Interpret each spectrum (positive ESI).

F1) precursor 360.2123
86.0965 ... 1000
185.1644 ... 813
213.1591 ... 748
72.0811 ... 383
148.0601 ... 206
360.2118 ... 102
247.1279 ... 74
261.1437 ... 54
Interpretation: Likely formula C16H29N3O6 ([M+H]+, ion C16H30N3O6+). (p = 0.97). Retention time: 334 s.
Candidates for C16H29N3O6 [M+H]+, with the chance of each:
Ile-Val-Glu, CCC(C)C(N)C(=O)NC(C(=O)NC(CCC(=O)O)C(=O)O)C(C)C 48%
Leu-Val-Glu, CC(C)CC(N)C(=O)NC(C(=O)NC(CCC(=O)O)C(=O)O)C(C)C 6%
Val-Ile-Glu, CCC(C)C(NC(=O)C(N)C(C)C)C(=O)NC(CCC(=O)O)C(=O)O 4%
none of these 42%
Assigned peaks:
72.0811: C4H10N+
86.0965: C5H12N+
148.0601: C5H10NO4+
185.1644: C10H21N2O+ (C6H9NO5 lost)
213.1591: C11H21N2O2+ (C5H9NO4 lost)
247.1279: C10H19N2O5+ (C6H11NO lost)
261.1437: C11H21N2O5+ (C5H9NO lost)
360.2118: C16H30N3O6+ precursor

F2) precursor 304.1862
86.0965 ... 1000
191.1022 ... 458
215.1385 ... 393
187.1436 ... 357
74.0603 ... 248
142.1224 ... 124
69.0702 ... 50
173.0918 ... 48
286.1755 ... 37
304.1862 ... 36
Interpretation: Likely formula C13H25N3O5 ([M+H]+, ion C13H26N3O5+). (p = 0.97). Retention time: 332 s.
Candidates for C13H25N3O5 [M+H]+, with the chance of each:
Ile-Thr-Ala, CCC(C)C(N)C(=O)NC(C(=O)NC(C)C(=O)O)C(C)O 45%
Leu-Thr-Ala, CC(C)CC(N)C(=O)NC(C(=O)NC(C)C(=O)O)C(C)O 6%
none of these 49%
Assigned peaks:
69.0702: C5H9+
74.0603: C3H8NO+
86.0965: C5H12N+
142.1224: C8H16NO+ (C5H10N2O4 lost)
173.0918: C7H13N2O3+ (C6H13NO2 lost)
187.1436: C9H19N2O2+ (C4H7NO3 lost)
191.1022: C7H15N2O4+ (C6H11NO lost)
215.1385: C10H19N2O3+ (C3H7NO2 lost)
304.1862: C13H26N3O5+ precursor

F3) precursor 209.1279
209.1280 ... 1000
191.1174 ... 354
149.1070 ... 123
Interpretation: Composition C11H17N2O2+; not identified further. (p = 0.98). Retention time: 334 s.
Assigned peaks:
149.1070: C9H13N2+ (C2H4O2 lost)
191.1174: C11H15N2O+ (H2O lost)
209.1280: C11H17N2O2+ precursor

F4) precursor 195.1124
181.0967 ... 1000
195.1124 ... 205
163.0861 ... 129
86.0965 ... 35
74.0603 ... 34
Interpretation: Composition C10H15N2O2+; not identified further. (p = 0.99). Retention time: 334 s.
Assigned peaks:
163.0861: C9H11N2O+ (CH4O lost)
181.0967: C9H13N2O2+ (CH2 lost)
195.1124: C10H15N2O2+ precursor

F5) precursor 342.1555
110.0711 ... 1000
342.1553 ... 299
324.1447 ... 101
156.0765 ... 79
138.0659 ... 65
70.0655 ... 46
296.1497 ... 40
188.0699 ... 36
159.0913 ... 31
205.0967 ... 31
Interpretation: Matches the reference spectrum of His Trp from METLIN. Formula C17H19N5O3, ion [M+H]+, structure NC(Cc1c[nH]cn1)C(=O)NC(Cc1c[nH]c2ccccc12)C(=O)O. Retention time: 335 s.
Assigned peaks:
110.0711: C5H8N3+ histidine immonium
138.0659: C6H8N3O+ from *C(=O)C(N)Cc1c[nH]cn1
156.0765: C6H10N3O2+ (C11H10N2O lost)
159.0913: C10H11N2+ tryptophan immonium
188.0699: C11H10NO2+ from *C(Cc1c[nH]c2ccccc12)C(=O)O
205.0967: C11H13N2O2+ from *NC(Cc1c[nH]c2ccccc12)C(=O)O
296.1497: C16H18N5O+ (CH2O2 lost)
324.1447: C17H18N5O2+ (H2O lost)
342.1553: C17H20N5O3+ precursor

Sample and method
Study design: Untargeted comparative metabolomics of C. elegans wild type and hacl-1 alpha-oxidation mutants, including citronellic acid supplementation and cyclopropane-lipid-deficient bacterial diet. These runs are pooled samples used for MS/MS acquisition.
Sample: run type: pooled QC; method: positive ionization, MS/MS, C18 HPLC-HRMS
Dataset: Comparative metabolomics with Metaboseek reveals functions of peroxisomal alpha-oxidation in C. elegans
